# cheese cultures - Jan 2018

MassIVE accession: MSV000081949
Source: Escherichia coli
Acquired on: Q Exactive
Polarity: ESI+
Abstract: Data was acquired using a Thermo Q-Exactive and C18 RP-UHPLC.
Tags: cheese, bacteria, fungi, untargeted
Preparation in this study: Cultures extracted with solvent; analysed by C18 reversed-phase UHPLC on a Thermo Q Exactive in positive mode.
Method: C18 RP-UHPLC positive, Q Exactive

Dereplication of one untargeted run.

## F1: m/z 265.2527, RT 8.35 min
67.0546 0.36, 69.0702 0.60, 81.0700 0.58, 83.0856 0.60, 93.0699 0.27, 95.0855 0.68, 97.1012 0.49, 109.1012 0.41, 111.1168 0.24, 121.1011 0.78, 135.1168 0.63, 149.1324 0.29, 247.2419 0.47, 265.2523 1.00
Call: The ion is C18H33O+.
Peak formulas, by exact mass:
- 67.0546: C5H7+ (C13H26O lost)
- 69.0702: C5H9+ (C13H24O lost)
- 81.0700: C6H9+ (C12H24O lost)
- 83.0856: C6H11+ (C12H22O lost)
- 93.0699: C7H9+ (C11H24O lost)
- 95.0855: C7H11+ (C11H22O lost)
- 97.1012: C7H13+ (C11H20O lost)
- 109.1012: C8H13+ (C10H20O lost)
- 111.1168: C8H15+ (C10H18O lost)
- 121.1011: C9H13+ (C9H20O lost)
- 135.1168: C10H15+ (C8H18O lost)
- 149.1324: C11H17+ (C7H16O lost)
- 247.2419: C18H31+ (H2O lost)
- 265.2523: C18H33O+ (precursor)

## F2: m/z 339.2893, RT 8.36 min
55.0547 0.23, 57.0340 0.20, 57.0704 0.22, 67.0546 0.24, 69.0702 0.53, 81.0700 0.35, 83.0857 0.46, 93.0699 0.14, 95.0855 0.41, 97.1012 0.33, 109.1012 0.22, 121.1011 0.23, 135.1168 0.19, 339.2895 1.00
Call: The ion is C21H39O3+.
Peak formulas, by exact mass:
- 55.0547: C4H7+
- 57.0340: C3H5O+
- 57.0704: C4H9+
- 67.0546: C5H7+
- 69.0702: C5H9+
- 81.0700: C6H9+
- 83.0857: C6H11+
- 93.0699: C7H9+
- 95.0855: C7H11+
- 97.1012: C7H13+
- 109.1012: C8H13+
- 121.1011: C9H13+
- 135.1168: C10H15+
- 339.2895: C21H39O3+ (precursor)

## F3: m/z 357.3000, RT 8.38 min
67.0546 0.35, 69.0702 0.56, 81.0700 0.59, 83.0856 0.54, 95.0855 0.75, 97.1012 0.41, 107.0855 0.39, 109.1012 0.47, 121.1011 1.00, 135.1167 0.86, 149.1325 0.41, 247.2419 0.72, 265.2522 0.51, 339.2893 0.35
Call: [M+H]+ of MG 18:1, C21H40O4.
Peak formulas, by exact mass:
- 67.0546: C5H7+
- 69.0702: C5H9+
- 81.0700: C6H9+
- 83.0856: C6H11+
- 95.0855: C7H11+
- 97.1012: C7H13+
- 107.0855: C8H11+
- 109.1012: C8H13+
- 121.1011: C9H13+
- 135.1167: C10H15+
- 149.1325: C11H17+
- 247.2419: C18H31+ (C3H10O4 lost)
- 265.2522: C18H33O+ (C3H8O3 lost)
- 339.2893: C21H39O3+ (H2O lost)

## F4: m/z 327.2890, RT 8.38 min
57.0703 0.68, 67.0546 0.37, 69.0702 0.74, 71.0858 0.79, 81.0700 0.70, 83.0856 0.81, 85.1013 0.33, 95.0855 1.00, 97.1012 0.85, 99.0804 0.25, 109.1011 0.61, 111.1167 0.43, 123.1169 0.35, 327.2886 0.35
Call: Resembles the [M+H-H2O]+ spectrum of 9,10-Dihydroxystearic acid (CCCCCCCCC(O)C(O)CCCCCCCC(=O)O, m/z 299.2581); the precursor differs by +C2H4. That gives C20H39O3+. Most simply C2H4 more (chain two carbons longer, or two methyls), position undetermined. The link is tentative.
Peak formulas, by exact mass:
- 57.0703: C4H9+
- 67.0546: C5H7+
- 69.0702: C5H9+
- 71.0858: C5H11+
- 81.0700: C6H9+
- 83.0856: C6H11+
- 85.1013: C6H13+
- 95.0855: C7H11+
- 97.1012: C7H13+
- 109.1011: C8H13+
- 111.1167: C8H15+
- 123.1169: C9H15+
- 327.2886: C20H39O3+ (precursor)

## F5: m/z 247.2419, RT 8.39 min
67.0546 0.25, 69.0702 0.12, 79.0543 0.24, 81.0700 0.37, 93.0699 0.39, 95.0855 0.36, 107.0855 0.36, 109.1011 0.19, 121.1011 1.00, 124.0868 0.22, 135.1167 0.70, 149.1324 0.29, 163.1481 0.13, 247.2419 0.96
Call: The ion is C18H31+. Possibly an in-source product of F1.
Peak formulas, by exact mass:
- 67.0546: C5H7+ (C13H24 lost)
- 69.0702: C5H9+ (C13H22 lost)
- 79.0543: C6H7+ (C12H24 lost)
- 81.0700: C6H9+ (C12H22 lost)
- 93.0699: C7H9+ (C11H22 lost)
- 95.0855: C7H11+ (C11H20 lost)
- 107.0855: C8H11+ (C10H20 lost)
- 109.1011: C8H13+ (C10H18 lost)
- 121.1011: C9H13+ (C9H18 lost)
- 135.1167: C10H15+ (C8H16 lost)
- 149.1324: C11H17+ (C7H14 lost)
- 163.1481: C12H19+ (C6H12 lost)
- 247.2419: C18H31+ (precursor)

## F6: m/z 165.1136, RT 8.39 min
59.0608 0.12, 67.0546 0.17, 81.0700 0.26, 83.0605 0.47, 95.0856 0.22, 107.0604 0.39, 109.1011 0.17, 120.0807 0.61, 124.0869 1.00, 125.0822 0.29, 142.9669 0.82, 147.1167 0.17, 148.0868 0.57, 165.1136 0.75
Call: The ion is C8H13N4+.
Peak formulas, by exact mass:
- 59.0608: C2H7N2+ (C6H6N2 lost)
- 67.0546: C5H7+ (C3H6N4 lost)
- 81.0700: C6H9+ (C2H4N4 lost)
- 83.0605: C4H7N2+ (C4H6N2 lost)
- 107.0604: C6H7N2+ (C2H6N2 lost)
- 124.0869: C6H10N3+ (C2H3N lost)
- 125.0822: C5H9N4+ (C3H4 lost)
- 148.0868: C8H10N3+ (NH3 lost)
- 165.1136: C8H13N4+ (precursor)

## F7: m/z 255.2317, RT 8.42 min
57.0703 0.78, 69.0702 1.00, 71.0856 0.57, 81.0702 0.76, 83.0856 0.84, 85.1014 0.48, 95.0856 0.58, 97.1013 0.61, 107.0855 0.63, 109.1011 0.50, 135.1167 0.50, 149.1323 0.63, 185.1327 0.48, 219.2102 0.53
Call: The ion is C16H31O2+. Class: Fatty Acyls.
Peak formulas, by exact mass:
- 57.0703: C4H9+ (C12H22O2 lost)
- 69.0702: C5H9+ (C11H22O2 lost)
- 71.0856: C5H11+ (C11H20O2 lost)
- 81.0702: C6H9+ (C10H22O2 lost)
- 83.0856: C6H11+ (C10H20O2 lost)
- 85.1014: C6H13+ (C10H18O2 lost)
- 95.0856: C7H11+ (C9H20O2 lost)
- 97.1013: C7H13+ (C9H18O2 lost)
- 107.0855: C8H11+ (C8H20O2 lost)
- 109.1011: C8H13+ (C8H18O2 lost)
- 135.1167: C10H15+ (C6H16O2 lost)
- 219.2102: C16H27+ (2 H2O lost)

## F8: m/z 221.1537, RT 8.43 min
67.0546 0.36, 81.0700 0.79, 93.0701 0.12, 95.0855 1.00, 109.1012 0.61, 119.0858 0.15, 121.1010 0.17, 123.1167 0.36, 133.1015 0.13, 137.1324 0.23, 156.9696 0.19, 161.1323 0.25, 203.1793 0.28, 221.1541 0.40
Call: The ion is C14H21O2+.
Peak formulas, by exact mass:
- 67.0546: C5H7+ (C9H14O2 lost)
- 81.0700: C6H9+ (C8H12O2 lost)
- 93.0701: C7H9+ (C7H12O2 lost)
- 95.0855: C7H11+ (C7H10O2 lost)
- 109.1012: C8H13+ (C6H8O2 lost)
- 119.0858: C9H11+ (C5H10O2 lost)
- 121.1010: C9H13+ (C5H8O2 lost)
- 123.1167: C9H15+ (C5H6O2 lost)
- 133.1015: C10H13+ (C4H8O2 lost)
- 137.1324: C10H17+ (C4H4O2 lost)
- 161.1323: C12H17+ (C2H4O2 lost)
- 221.1541: C14H21O2+ (precursor)

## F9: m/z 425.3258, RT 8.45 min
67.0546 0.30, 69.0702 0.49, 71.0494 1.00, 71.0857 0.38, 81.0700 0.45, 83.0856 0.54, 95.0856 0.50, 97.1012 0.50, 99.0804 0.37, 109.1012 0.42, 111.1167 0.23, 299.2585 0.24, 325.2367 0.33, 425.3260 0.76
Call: The ion is C25H45O5+.
Peak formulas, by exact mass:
- 67.0546: C5H7+
- 69.0702: C5H9+
- 71.0494: C4H7O+
- 71.0857: C5H11+
- 81.0700: C6H9+
- 83.0856: C6H11+
- 95.0856: C7H11+
- 97.1012: C7H13+
- 99.0804: C6H11O+
- 109.1012: C8H13+
- 111.1167: C8H15+
- 299.2585: C18H35O3+ (C7H10O2 lost)
- 325.2367: C19H33O4+ (C6H12O lost)
- 425.3260: C25H45O5+ (precursor)

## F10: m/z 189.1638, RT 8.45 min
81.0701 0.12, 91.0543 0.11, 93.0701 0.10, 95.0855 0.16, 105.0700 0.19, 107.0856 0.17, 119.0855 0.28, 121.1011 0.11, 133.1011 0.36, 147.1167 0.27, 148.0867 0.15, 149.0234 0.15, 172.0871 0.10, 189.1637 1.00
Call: The ion is C14H21+.
Peak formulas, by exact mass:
- 81.0701: C6H9+ (C8H12 lost)
- 91.0543: C7H7+ (C7H14 lost)
- 93.0701: C7H9+ (C7H12 lost)
- 95.0855: C7H11+ (C7H10 lost)
- 105.0700: C8H9+ (C6H12 lost)
- 107.0856: C8H11+ (C6H10 lost)
- 119.0855: C9H11+ (C5H10 lost)
- 121.1011: C9H13+ (C5H8 lost)
- 133.1011: C10H13+ (C4H8 lost)
- 147.1167: C11H15+ (C3H6 lost)
- 189.1637: C14H21+ (precursor)

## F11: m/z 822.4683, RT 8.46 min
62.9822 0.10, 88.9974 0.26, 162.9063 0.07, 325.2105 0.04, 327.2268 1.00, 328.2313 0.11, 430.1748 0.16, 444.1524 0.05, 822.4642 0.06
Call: Not annotated.

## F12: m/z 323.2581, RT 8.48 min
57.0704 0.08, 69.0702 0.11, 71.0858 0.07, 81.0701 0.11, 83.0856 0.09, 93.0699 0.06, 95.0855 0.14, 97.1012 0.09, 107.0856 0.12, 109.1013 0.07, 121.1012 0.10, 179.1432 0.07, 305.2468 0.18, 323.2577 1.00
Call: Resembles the [M+H-H2O]+ spectrum of FA 18:1 (m/z 265.2526); the precursor differs by +C2H2O2. Ion formula C20H35O3+. The scaffold is a hypothesis.
Peak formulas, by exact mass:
- 57.0704: C4H9+
- 69.0702: C5H9+
- 71.0858: C5H11+
- 81.0701: C6H9+
- 83.0856: C6H11+
- 93.0699: C7H9+
- 95.0855: C7H11+
- 97.1012: C7H13+
- 107.0856: C8H11+
- 109.1013: C8H13+
- 121.1012: C9H13+
- 305.2468: C20H33O2+ (H2O lost)
- 323.2577: C20H35O3+ (precursor)

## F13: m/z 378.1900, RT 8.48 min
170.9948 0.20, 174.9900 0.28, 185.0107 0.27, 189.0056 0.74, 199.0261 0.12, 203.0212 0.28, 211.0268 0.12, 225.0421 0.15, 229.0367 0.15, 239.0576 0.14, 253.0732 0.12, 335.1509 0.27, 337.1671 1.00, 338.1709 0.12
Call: Not annotated.

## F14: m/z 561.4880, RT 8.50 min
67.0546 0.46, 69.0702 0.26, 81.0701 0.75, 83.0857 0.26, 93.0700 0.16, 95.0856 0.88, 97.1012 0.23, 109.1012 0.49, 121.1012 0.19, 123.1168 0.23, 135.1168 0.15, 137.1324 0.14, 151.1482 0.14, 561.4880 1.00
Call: The ion is C36H65O4+.
Peak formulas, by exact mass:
- 67.0546: C5H7+
- 69.0702: C5H9+
- 81.0701: C6H9+
- 83.0857: C6H11+
- 93.0700: C7H9+
- 95.0856: C7H11+
- 97.1012: C7H13+
- 109.1012: C8H13+
- 121.1012: C9H13+
- 123.1168: C9H15+
- 135.1168: C10H15+
- 137.1324: C10H17+
- 151.1482: C11H19+
- 561.4880: C36H65O4+ (precursor)

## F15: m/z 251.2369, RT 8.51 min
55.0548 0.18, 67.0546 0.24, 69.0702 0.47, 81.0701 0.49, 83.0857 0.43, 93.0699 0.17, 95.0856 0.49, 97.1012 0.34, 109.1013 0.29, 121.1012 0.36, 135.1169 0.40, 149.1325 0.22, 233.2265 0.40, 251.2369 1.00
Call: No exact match. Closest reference: FA 16:1 ([M+H-H2O]+ 237.2213), shifted by +14.0157 (+CH2). Ion formula C17H31O+. Probably one more CH2 (methylated form or homolog); the site is not known.
Peak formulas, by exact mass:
- 55.0548: C4H7+ (C13H24O lost)
- 67.0546: C5H7+ (C12H24O lost)
- 69.0702: C5H9+ (C12H22O lost)
- 81.0701: C6H9+ (C11H22O lost)
- 83.0857: C6H11+ (C11H20O lost)
- 93.0699: C7H9+ (C10H22O lost)
- 95.0856: C7H11+ (C10H20O lost)
- 97.1012: C7H13+ (C10H18O lost)
- 109.1013: C8H13+ (C9H18O lost)
- 121.1012: C9H13+ (C8H18O lost)
- 135.1169: C10H15+ (C7H16O lost)
- 149.1325: C11H17+ (C6H14O lost)
- 233.2265: C17H29+ (H2O lost)
- 251.2369: C17H31O+ (precursor)

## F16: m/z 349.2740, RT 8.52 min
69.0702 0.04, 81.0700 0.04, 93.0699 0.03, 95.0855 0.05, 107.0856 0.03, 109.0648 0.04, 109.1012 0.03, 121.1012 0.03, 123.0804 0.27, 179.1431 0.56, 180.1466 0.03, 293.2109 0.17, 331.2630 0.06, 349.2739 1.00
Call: The ion is C22H37O3+.
Peak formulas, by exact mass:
- 69.0702: C5H9+
- 81.0700: C6H9+
- 93.0699: C7H9+
- 95.0855: C7H11+
- 107.0856: C8H11+
- 109.0648: C7H9O+
- 109.1012: C8H13+
- 121.1012: C9H13+
- 123.0804: C8H11O+
- 179.1431: C12H19O+ (C10H18O2 lost)
- 293.2109: C18H29O3+ (C4H8 lost)
- 331.2630: C22H35O2+ (H2O lost)
- 349.2739: C22H37O3+ (precursor)

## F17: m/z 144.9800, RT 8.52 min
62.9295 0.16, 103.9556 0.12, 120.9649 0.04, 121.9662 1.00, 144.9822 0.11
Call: Unassigned.

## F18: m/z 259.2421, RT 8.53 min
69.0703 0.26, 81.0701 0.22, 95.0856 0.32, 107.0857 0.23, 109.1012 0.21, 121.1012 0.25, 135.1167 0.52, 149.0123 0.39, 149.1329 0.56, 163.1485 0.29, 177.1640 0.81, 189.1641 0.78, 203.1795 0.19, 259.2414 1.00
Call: The ion is C19H31+.
Peak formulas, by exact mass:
- 69.0703: C5H9+ (C14H22 lost)
- 81.0701: C6H9+ (C13H22 lost)
- 95.0856: C7H11+ (C12H20 lost)
- 107.0857: C8H11+ (C11H20 lost)
- 109.1012: C8H13+ (C11H18 lost)
- 121.1012: C9H13+ (C10H18 lost)
- 135.1167: C10H15+ (C9H16 lost)
- 149.1329: C11H17+ (C8H14 lost)
- 163.1485: C12H19+ (C7H12 lost)
- 177.1640: C13H21+ (C6H10 lost)
- 189.1641: C14H21+ (C5H10 lost)
- 203.1795: C15H23+ (C4H8 lost)
- 259.2414: C19H31+ (precursor)

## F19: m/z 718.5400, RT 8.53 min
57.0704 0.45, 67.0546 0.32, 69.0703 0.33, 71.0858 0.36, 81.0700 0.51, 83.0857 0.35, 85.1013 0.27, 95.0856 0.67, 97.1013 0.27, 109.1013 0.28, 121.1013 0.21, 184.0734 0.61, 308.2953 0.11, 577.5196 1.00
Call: The ion is C39H77NO8P+.
Peak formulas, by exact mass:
- 57.0704: C4H9+
- 67.0546: C5H7+
- 69.0703: C5H9+
- 71.0858: C5H11+
- 81.0700: C6H9+
- 83.0857: C6H11+
- 85.1013: C6H13+
- 95.0856: C7H11+
- 97.1013: C7H13+
- 109.1013: C8H13+
- 121.1013: C9H13+
- 184.0734: C5H15NO4P+
- 308.2953: C20H38NO+
- 577.5196: C37H69O4+ (C2H8NO4P lost)

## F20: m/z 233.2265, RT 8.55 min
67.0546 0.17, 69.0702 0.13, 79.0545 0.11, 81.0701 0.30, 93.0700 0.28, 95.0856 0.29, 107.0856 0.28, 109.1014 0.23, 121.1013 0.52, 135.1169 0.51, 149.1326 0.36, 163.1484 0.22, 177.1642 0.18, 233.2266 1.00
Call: The ion is C17H29+.
Peak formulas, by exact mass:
- 67.0546: C5H7+ (C12H22 lost)
- 69.0702: C5H9+ (C12H20 lost)
- 79.0545: C6H7+ (C11H22 lost)
- 81.0701: C6H9+ (C11H20 lost)
- 93.0700: C7H9+ (C10H20 lost)
- 95.0856: C7H11+ (C10H18 lost)
- 107.0856: C8H11+ (C9H18 lost)
- 109.1014: C8H13+ (C9H16 lost)
- 121.1013: C9H13+ (C8H16 lost)
- 135.1169: C10H15+ (C7H14 lost)
- 149.1326: C11H17+ (C6H12 lost)
- 163.1484: C12H19+ (C5H10 lost)
- 177.1642: C13H21+ (C4H8 lost)
- 233.2266: C17H29+ (precursor)

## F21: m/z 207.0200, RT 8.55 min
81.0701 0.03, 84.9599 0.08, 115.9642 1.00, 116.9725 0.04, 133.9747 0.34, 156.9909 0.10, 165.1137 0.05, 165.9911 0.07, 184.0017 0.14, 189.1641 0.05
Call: No confident match or formula.

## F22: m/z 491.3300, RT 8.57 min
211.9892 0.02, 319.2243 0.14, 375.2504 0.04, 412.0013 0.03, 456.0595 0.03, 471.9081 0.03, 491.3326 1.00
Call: No confident match or formula.

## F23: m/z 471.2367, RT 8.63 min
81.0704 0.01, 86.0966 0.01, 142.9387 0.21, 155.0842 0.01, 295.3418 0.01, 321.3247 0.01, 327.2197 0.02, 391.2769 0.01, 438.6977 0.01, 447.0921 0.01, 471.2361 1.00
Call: No confident match or formula.

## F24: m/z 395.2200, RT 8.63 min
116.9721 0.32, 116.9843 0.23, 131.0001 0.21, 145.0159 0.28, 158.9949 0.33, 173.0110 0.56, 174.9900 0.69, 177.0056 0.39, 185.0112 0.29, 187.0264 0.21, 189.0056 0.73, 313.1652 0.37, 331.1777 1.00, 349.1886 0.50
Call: Not annotated.

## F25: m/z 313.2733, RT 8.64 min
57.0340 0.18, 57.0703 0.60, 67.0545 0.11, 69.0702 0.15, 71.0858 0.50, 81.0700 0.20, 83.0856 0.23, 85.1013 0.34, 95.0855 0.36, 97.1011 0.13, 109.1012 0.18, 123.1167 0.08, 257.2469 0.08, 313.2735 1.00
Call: The ion is C19H37O3+.
Peak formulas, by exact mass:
- 57.0340: C3H5O+
- 57.0703: C4H9+
- 67.0545: C5H7+
- 69.0702: C5H9+
- 71.0858: C5H11+
- 81.0700: C6H9+
- 83.0856: C6H11+
- 85.1013: C6H13+
- 95.0855: C7H11+
- 97.1011: C7H13+
- 109.1012: C8H13+
- 123.1167: C9H15+ (C10H22O3 lost)
- 257.2469: C16H33O2+ (C3H4O lost)
- 313.2735: C19H37O3+ (precursor)

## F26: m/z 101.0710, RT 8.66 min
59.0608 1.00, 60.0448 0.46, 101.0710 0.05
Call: The ion is C4H9N2O+.
Peak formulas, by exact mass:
- 59.0608: C2H7N2+ (C2H2O lost)
- 60.0448: C2H6NO+ (C2H3N lost)
- 101.0710: C4H9N2O+ (precursor)

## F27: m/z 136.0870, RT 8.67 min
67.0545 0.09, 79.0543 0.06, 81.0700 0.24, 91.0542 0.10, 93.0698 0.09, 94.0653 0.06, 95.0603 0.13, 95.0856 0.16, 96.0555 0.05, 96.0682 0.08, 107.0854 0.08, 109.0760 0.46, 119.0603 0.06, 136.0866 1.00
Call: The ion is C7H10N3+.
Peak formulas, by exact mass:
- 67.0545: C5H7+ (C2H3N3 lost)
- 79.0543: C6H7+ (CH3N3 lost)
- 81.0700: C6H9+ (CHN3 lost)
- 94.0653: C6H8N+ (CH2N2 lost)
- 95.0603: C5H7N2+ (C2H3N lost)
- 96.0555: C4H6N3+ (C3H4 lost)
- 109.0760: C6H9N2+ (HCN lost)
- 119.0603: C7H7N2+ (NH3 lost)
- 136.0866: C7H10N3+ (precursor)

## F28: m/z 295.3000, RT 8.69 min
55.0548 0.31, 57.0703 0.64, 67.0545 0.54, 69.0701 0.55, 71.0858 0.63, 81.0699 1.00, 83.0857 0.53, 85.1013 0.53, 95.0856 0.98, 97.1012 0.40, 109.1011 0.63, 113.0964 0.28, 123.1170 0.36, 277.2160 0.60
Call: The ion is C20H39O+.
Peak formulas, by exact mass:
- 55.0548: C4H7+
- 57.0703: C4H9+
- 67.0545: C5H7+
- 69.0701: C5H9+
- 71.0858: C5H11+
- 81.0699: C6H9+
- 83.0857: C6H11+
- 85.1013: C6H13+
- 95.0856: C7H11+
- 97.1012: C7H13+ (C13H26O lost)
- 109.1011: C8H13+ (C12H26O lost)
- 113.0964: C7H13O+ (C13H26 lost)
- 123.1170: C9H15+ (C11H24O lost)

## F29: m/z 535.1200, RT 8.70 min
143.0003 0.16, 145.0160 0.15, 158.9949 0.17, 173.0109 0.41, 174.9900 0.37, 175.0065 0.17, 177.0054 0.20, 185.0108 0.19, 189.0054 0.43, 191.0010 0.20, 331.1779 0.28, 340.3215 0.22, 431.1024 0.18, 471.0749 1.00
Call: Not annotated.

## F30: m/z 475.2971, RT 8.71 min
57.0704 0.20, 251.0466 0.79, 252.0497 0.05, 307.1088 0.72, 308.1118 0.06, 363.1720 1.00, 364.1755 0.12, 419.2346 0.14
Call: Likely formula C28H43O4P ([M+H]+, ion C28H44O4P+). Class: Organic phosphoric acids and derivatives.
Peak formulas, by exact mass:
- 57.0704: C4H9+
- 251.0466: C12H12O4P+
- 307.1088: C16H20O4P+ (C12H24 lost)
- 363.1720: C20H28O4P+ (C8H16 lost)
- 419.2346: C24H36O4P+ (C4H8 lost)
Ranked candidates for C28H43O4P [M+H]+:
- bis(2,4-ditert-butylphenyl) hydrogen phosphate, CC(C)(C)c1ccc(OP(=O)(O)Oc2ccc(C(C)(C)C)cc2C(C)(C)C)c(C(C)(C)C)c1 0.30
- bis(2,6-ditert-butylphenyl) hydrogen phosphate, CC(C)(C)c1cccc(C(C)(C)C)c1OP(=O)(O)Oc1c(C(C)(C)C)cccc1C(C)(C)C 0.07
- CC(C)(C)CC(C)(C)c1ccc(OP(=O)(O)Oc2ccc(C(C)(C)CC(C)(C)C)cc2)cc1 0.04
- bis(3,5-ditert-butylphenyl) hydrogen phosphate, CC(C)(C)c1cc(OP(=O)(O)Oc2cc(C(C)(C)C)cc(C(C)(C)C)c2)cc(C(C)(C)C)c1 0.03
- not listed 0.56

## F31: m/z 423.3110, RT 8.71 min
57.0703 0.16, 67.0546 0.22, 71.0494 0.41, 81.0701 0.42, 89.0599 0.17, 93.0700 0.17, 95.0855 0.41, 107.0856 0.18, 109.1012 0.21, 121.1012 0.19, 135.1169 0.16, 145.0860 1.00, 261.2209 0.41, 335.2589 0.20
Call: The ion is C25H43O5+.
Peak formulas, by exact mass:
- 57.0703: C4H9+
- 67.0546: C5H7+
- 71.0494: C4H7O+
- 81.0701: C6H9+
- 93.0700: C7H9+
- 95.0855: C7H11+
- 107.0856: C8H11+
- 109.1012: C8H13+
- 121.1012: C9H13+
- 135.1169: C10H15+
- 145.0860: C7H13O3+
- 261.2209: C18H29O+ (C7H14O4 lost)
- 335.2589: C21H35O3+ (C4H8O2 lost)

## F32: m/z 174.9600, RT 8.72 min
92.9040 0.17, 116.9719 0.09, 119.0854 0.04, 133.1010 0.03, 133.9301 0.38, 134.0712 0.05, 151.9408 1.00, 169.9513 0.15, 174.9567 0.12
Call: No annotation.

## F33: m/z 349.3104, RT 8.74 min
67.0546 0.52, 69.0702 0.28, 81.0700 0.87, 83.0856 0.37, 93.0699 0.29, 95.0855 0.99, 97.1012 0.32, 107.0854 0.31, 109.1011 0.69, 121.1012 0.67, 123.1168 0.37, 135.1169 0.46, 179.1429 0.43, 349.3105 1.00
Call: The ion is C23H41O2+.
Peak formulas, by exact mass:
- 67.0546: C5H7+
- 69.0702: C5H9+
- 81.0700: C6H9+
- 83.0856: C6H11+
- 93.0699: C7H9+
- 95.0855: C7H11+
- 97.1012: C7H13+
- 107.0854: C8H11+
- 109.1011: C8H13+
- 121.1012: C9H13+
- 123.1168: C9H15+
- 135.1169: C10H15+
- 179.1429: C12H19O+ (C11H22O lost)
- 349.3105: C23H41O2+ (precursor)
